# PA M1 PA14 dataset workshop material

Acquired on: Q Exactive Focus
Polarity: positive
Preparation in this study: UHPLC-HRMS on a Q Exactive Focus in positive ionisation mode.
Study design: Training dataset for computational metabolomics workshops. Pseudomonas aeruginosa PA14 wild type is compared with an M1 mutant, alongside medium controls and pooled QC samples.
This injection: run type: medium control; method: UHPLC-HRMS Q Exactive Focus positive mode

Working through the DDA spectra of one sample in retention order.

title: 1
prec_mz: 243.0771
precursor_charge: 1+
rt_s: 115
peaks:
243.0768   100 [precursor]
225.0661   10 [C13H9N2O2+ (H2O lost)]
215.0819   50 [C12H11N2O2+ (CO lost)]
197.0714   4 [C12H9N2O+ (CH2O2 lost)]
170.0605   2
169.0765   1
143.0735   2
142.0654   3 [C10H8N+ (C3H3NO3 lost)]
Assignment: C13H11N2O3+; most likely C13H10N2O3 as [M+H]+. No structure assigned.
Possible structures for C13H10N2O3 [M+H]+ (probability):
- Cn1c2ccccc2c2cc(C(=O)O)nc(O)c21 (in silico) (0.15)
- 1-(hydroxymethyl)-9H-pyrido[3,4-b]indole-3-carboxylic acid, O=C(O)c1cc2c([nH]c3ccccc32)c(CO)n1 (0.09)
- Cc1c(C(=O)O)[nH]cc2[nH]c3cccc(=O)c3c12 (0.07)
- 1-Methoxy-9h-pyrido[3,4-b]indole-3-carboxylic acid, COc1nc(C(=O)O)cc2c1[nH]c1ccccc12 (0.04)
- none of these (0.65)

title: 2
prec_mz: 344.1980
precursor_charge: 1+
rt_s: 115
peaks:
344.1970   25 [precursor]
327.1703   10 [C19H23N2O3+ (NH3 lost)]
315.1716   3
301.1530   2
227.1758   5
213.1593   4
199.1810   6
196.0758   6 [C13H10NO+ (C6H16N2O2 lost)]
187.1234   5 [C12H15N2+ (C7H11NO3 lost)]
187.1076   2
185.1647   4
185.1079   10 [C12H13N2+ (C7H13NO3 lost)]
184.0763   6 [C12H10NO+ (C7H16N2O2 lost)]
170.0966   13 [C12H12N+ (C7H14N2O3 lost)]
170.0606   4
168.0809   11 [C12H10N+ (C7H16N2O3 lost)]
158.0967   100 [C11H12N+ (C8H14N2O3 lost)]
156.0817   2
144.0811   6 [C10H10N+]
143.0731   3
141.1024   14 [C7H13N2O+]
132.1025   3
130.0651   2
113.1079   5 [C6H13N2+]
86.0972   30 [C5H12N+]
85.0405   5 [C3H5N2O+]
84.0816   4
72.0817   6 [C4H10N+]
70.0661   6 [C4H8N+]
Assignment: C19H26N3O3+; most likely C19H25N3O3 as [M+H]+. No structure assigned. Class: Carboxylic acids and derivatives.
Possible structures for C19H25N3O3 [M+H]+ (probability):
- CCC(C)C(NC(=O)C1Cc2c([nH]c3ccccc23)C(C)N1)C(=O)O (in silico) (0.11)
- CC(C)CC(NC(=O)C1Cc2c([nH]c3ccccc23)C(C)N1)C(=O)O (in silico) (0.03)
- none of these (0.86)

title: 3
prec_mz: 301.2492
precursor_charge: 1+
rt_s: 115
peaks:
301.2487   42 [precursor]
188.0687   10
156.1750   100 [C10H22N+ (C6H11NO3 lost)]
154.0842   2
142.1594   17 [C9H20N+ (C7H13NO3 lost)]
100.1127   11 [C6H14N+]
86.0972   3
Assignment: C16H33N2O3+; most likely C16H32N2O3 as [M+H]+. No structure assigned. Class: Carboxylic acids and derivatives.
Possible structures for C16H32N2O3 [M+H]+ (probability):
- CCCCCCCCCNCC(=O)NC(C(=O)O)C(C)C (0.16)
- none of these (0.84)

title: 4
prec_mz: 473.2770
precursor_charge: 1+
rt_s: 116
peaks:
473.2766   18 [precursor]
376.2223   2
245.1288   6 [C14H17N2O2+]
229.1550   79 [C11H21N2O3+]
217.1338   16 [C13H17N2O+]
183.1496   3
120.0812   6 [C8H10N+]
70.0660   100 [C4H8N+]
Assignment: Ion formula C25H37N4O5+; adduct and structure open. Class: Polypeptides.

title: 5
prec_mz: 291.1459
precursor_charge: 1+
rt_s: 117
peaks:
291.1455   100 [precursor]
247.1539   5
245.1401   96 [C13H17N4O+ (CH2O2 lost)]
227.1296   12 [C13H15N4+ (CH2O2 + H2O lost)]
178.0614   83 [C8H8N3O2+ (C6H11NO lost)]
177.9994   5
177.0775   22 [C8H9N4O+ (C6H10O2 lost)]
159.0667   5 [C8H7N4+ (C6H12O3 lost)]
150.0665   68 [C7H8N3O+ (C7H11NO2 lost)]
98.0604   3
86.0972   22 [C5H12N+]
Assignment: C14H19N4O3+; most likely C14H18N4O3 as [M+H]+. No structure assigned. Class: Carboxylic acids and derivatives.

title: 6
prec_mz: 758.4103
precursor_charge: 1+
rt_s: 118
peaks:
758.4091   28 [precursor]
588.3036   28 [C29H42N5O8+ (C8H14N2O2 lost)]
491.2552   2
415.2337   2
344.1819   46 [C15H26N3O6+]
326.1703   3
268.1667   4 [C13H22N3O3+]
247.1297   4
245.1304   9
229.1185   13 [C10H17N2O4+]
227.1029   34 [C10H15N2O4+]
217.1339   22 [C13H17N2O+]
199.1080   23 [C9H15N2O3+]
183.1126   4
171.1126   3
169.0974   3
143.1179   2
141.1026   2
120.0813   6 [C8H10N+]
72.0817   7 [C4H10N+]
70.0661   100 [C4H8N+]
Assignment: C37H56N7O10+; most likely C37H55N7O10 as [M+H]+. No structure assigned. Class: Carboxylic acids and derivatives.
Possible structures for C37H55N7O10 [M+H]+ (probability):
- CC(NC(=O)C(N)C(C)C)C(=O)N1CCCC1C(=O)NC(Cc1ccccc1)C(=O)N1CCCC1C(=O)NC(CCC(=O)O)C(=O)NC(C(=O)O)C(C)C (in silico) (0.19)
- none of these (0.81)

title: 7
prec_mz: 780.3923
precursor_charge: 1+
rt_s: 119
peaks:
780.3909   100 [precursor]
681.3224   30 [C32H46N6NaO9+ (C5H9NO lost)]
663.3141   2
635.3151   4 [C28H46N5NaO10+•]
552.2802   12
511.2184   2
465.2114   1
455.2263   7
453.2116   1
437.2181   1
409.2215   16
382.1738   2
308.1593   3
285.1217   1
267.0950   1
262.1533   1 [C12H21N3NaO2+]
211.1053   1
70.0659   2 [C4H8N+]
Assignment: C37H55N7NaO10+; most likely C37H55N7O10 as [M+Na]+. No structure assigned. Class: Carboxylic acids and derivatives.
Possible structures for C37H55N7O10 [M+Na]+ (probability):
- CC(NC(=O)C(N)C(C)C)C(=O)N1CCCC1C(=O)NC(Cc1ccccc1)C(=O)N1CCCC1C(=O)NC(CCC(=O)O)C(=O)NC(C(=O)O)C(C)C (in silico) (0.21)
- none of these (0.79)

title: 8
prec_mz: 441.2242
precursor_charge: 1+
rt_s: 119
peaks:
441.2231   9 [precursor]
423.2108   2
405.2030   3
357.1815   9 [C20H25N2O4+ (CH8O4 lost)]
321.1812   58 [C17H25N2O4+ (C4H8O4 lost)]
303.1700   3
279.1706   13 [C15H23N2O3+ (C6H10O5 lost)]
275.1754   4
230.1389   5 [C11H20NO4+]
208.0970   5 [C11H14NO3+]
166.0865   7 [C9H12NO2+]
164.1072   4 [C10H14NO+]
162.0920   2
128.1073   100 [C7H14NO+]
120.0812   7 [C8H10N+]
100.1128   2
86.0972   37 [C5H12N+]
85.0292   4 [C4H5O2+]
72.0453   5 [C3H6NO+]
Assignment: C21H33N2O8+; most likely C21H32N2O8 as [M+H]+. No structure assigned. Class: Carboxylic acids and derivatives.
Possible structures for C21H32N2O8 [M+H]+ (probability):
- CC(C)CC(NC1OC(CO)C(O)C(O)C1O)C(=O)NC(Cc1ccccc1)C(=O)O (in silico) (0.11)
- none of these (0.89)

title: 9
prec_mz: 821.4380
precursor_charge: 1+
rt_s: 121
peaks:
821.4383   5 [precursor]
607.3060   18 [C23H43N8O11+]
581.3635   9 [C23H49N8O9+]
550.2847   20 [C21H40N7O10+]
437.2013   16
409.2063   13
385.2430   15
367.2328   3
338.1330   16
272.1595   10
255.0963   3
241.0811   3
215.1382   42
197.1276   7
169.1329   61
155.0808   11 [C5H9N5O+•]
127.0862   11 [C6H11N2O+]
86.0969   6 [C5H12N+]
84.0447   3
70.0657   100 [C4H8N+]
Assignment: C38H61N8O12+; most likely C38H60N8O12 as [M+H]+. No structure assigned. Class: Polypeptides.
Possible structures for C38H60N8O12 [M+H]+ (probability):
- CC(C)CC(NC(=O)C(NC(=O)C1CCCN1C(=O)C(CCC(=O)O)NC(=O)C1CCC(=O)N1)C(C)C)C(=O)NCC(=O)N1CCCC1C(=O)NC(C(=O)O)C(C)C (in silico) (0.19)
- none of these (0.81)

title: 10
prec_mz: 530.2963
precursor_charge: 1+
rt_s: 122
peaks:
530.2958   40 [precursor]
376.2229   6 [C20H30N3O4+ (C7H10N2O2 lost)]
302.1489   7
284.1382   4
274.1546   2
229.1539   100
217.1332   3
183.1485   4
155.0810   40 [C7H11N2O2+]
127.0863   46 [C6H11N2O+]
120.0807   13 [C8H10N+]
70.0657   98 [C4H8N+]
Assignment: C27H40N5O6+; most likely C27H39N5O6 as [M+H]+. No structure assigned. Class: Polypeptides.
Possible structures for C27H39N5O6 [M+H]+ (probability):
- CCC(C)C(NC(=O)C1CCCN1C(=O)C(Cc1ccccc1)NC(=O)C1CCCN1C(=O)CN)C(=O)O (0.49)
- CC(C)CC(NC(=O)C1CCCN1C(=O)C(Cc1ccccc1)NC(=O)C1CCCN1C(=O)CN)C(=O)O (0.21)
- none of these (0.30)

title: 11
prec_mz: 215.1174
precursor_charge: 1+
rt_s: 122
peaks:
215.1172   100 [precursor]
200.0936   1
139.0861   23 [C7H11N2O+ (C6H4 lost)]
121.0758   12 [C7H9N2+ (C6H6O lost)]
107.0490   1
80.0499   4 [C5H6N+ (C8H9NO lost)]
70.0657   10 [C4H8N+ (C9H7NO lost)]
53.0392   1
Assignment: C13H15N2O+; most likely C13H14N2O as [M+H]+. No structure assigned.
Possible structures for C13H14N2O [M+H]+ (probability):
- 4-[(5,6-dimethylpyrazin-2-yl)methyl]phenol, Cc1ncc(Cc2ccc(O)cc2)nc1C (0.16)
- Cc1cnc(C)c(Cc2ccc(O)cc2)n1 (in silico) (0.04)
- none of these (0.80)

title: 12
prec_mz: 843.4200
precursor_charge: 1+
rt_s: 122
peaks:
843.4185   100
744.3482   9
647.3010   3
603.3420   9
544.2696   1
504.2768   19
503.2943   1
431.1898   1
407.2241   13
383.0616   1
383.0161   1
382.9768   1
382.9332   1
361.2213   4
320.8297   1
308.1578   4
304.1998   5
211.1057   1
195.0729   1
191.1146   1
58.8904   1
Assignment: Not annotated.

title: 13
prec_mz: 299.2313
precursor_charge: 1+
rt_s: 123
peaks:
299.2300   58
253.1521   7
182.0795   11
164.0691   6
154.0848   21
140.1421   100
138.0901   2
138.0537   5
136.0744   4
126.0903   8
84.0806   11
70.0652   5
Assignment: Unknown.

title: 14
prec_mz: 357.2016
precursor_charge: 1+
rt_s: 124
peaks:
357.2041   6 [precursor]
339.1904   40
229.1556   3
226.1067   46
198.1121   23 [C10H16NO3+ (C7H13NO3 lost)]
180.1015   6 [C10H14NO2+ (C7H15NO4 lost)]
152.1066   17 [C9H14NO+]
129.0545   9 [C6H9O3+]
101.0600   3
86.0966   4
83.0498   4
70.0658   100 [C4H8N+]
Assignment: C17H29N2O6+; most likely C17H28N2O6 as [M+H]+. No structure assigned. Class: Carboxylic acids and derivatives.

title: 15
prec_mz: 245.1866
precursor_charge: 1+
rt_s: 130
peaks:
245.1867   6 [precursor]
227.0812   2
217.1332   2
181.0973   4
154.0733   4
132.1019   3
120.0809   15 [C8H10N+ (C4H15NO3 lost)]
98.0607   3
86.0970   100 [C5H12N+ (C7H13NO3 lost)]
70.0658   16 [C4H8N+ (C8H17NO3 lost)]
69.0707   2
Assignment: C12H25N2O3+; most likely C12H24N2O3 as [M+H]+. No structure assigned. Class: Carboxylic acids and derivatives.
Possible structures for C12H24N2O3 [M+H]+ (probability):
- Isoleucylisoleucine, CCC(C)C(N)C(=O)NC(C(=O)O)C(C)CC (0.08)
- H-Leu-Ile-OH, CCC(C)C(NC(=O)C(N)CC(C)C)C(=O)O (0.06)
- Leucylleucine, CC(C)CC(N)C(=O)NC(CC(C)C)C(=O)O (0.05)
- H-Ile-Leu-OH, CCC(C)C(N)C(=O)NC(CC(C)C)C(=O)O (0.04)
- none of these (0.77)

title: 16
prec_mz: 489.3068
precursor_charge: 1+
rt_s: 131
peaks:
489.3068   63 [precursor]
358.2107   9
342.2376   8
245.1848   7
245.1276   19
217.1331   20 [C13H17N2O+]
211.1434   14
183.1488   40 [C10H19N2O+]
120.0808   30 [C8H10N+]
86.0969   41 [C5H12N+]
70.0658   100 [C4H8N+]
Assignment: C26H41N4O5+; most likely C26H40N4O5 as [M+H]+. No structure assigned. Class: Polypeptides.
Possible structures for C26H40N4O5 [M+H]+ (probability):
- CCC(C)C(NC(=O)C(NC(=O)C1CCCN1C(=O)C(N)Cc1ccccc1)C(C)CC)C(=O)O (in silico) (0.08)
- CCC(C)C(NC(=O)C1CCCN1C(=O)C(N)Cc1ccccc1)C(=O)NC(CC(C)C)C(=O)O (in silico) (0.04)
- CCC(C)C(NC(=O)C(CC(C)C)NC(=O)C1CCCN1C(=O)C(N)Cc1ccccc1)C(=O)O (in silico) (0.03)
- none of these (0.85)

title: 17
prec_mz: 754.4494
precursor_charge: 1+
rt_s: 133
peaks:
754.4479   69 [precursor]
492.3173   2
395.2650   5 [C19H39O8+]
383.0370   8
382.9927   5
367.2683   4
360.1910   99 [C17H24N6O3+•]
296.1961   44 [C13H24N6O2+•]
263.1386   60 [C12H17N5O2+•]
197.1282   61 [C10H17N2O2+]
195.1129   4
169.1331   46 [C9H17N2O+]
161.1319   2
126.0550   5 [C6H8NO2+]
98.0603   4
72.0813   9 [C4H10N+]
70.0658   100 [C4H8N+]
Assignment: Ion formula C39H60N7O8+; adduct and structure open. Class: Polypeptides.

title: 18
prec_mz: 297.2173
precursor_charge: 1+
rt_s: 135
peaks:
297.2169   21 [precursor]
279.1484   2
250.9380   3
232.9278   3
200.1643   100 [C11H22NO2+ (C5H7NO lost)]
154.1589   19 [C10H20N+ (C6H9NO3 lost)]
88.0399   4
86.0970   5 [C5H12N+]
70.0659   41 [C4H8N+]
Assignment: Ion formula C16H29N2O3+; adduct and structure open. Class: Carboxylic acids and derivatives.
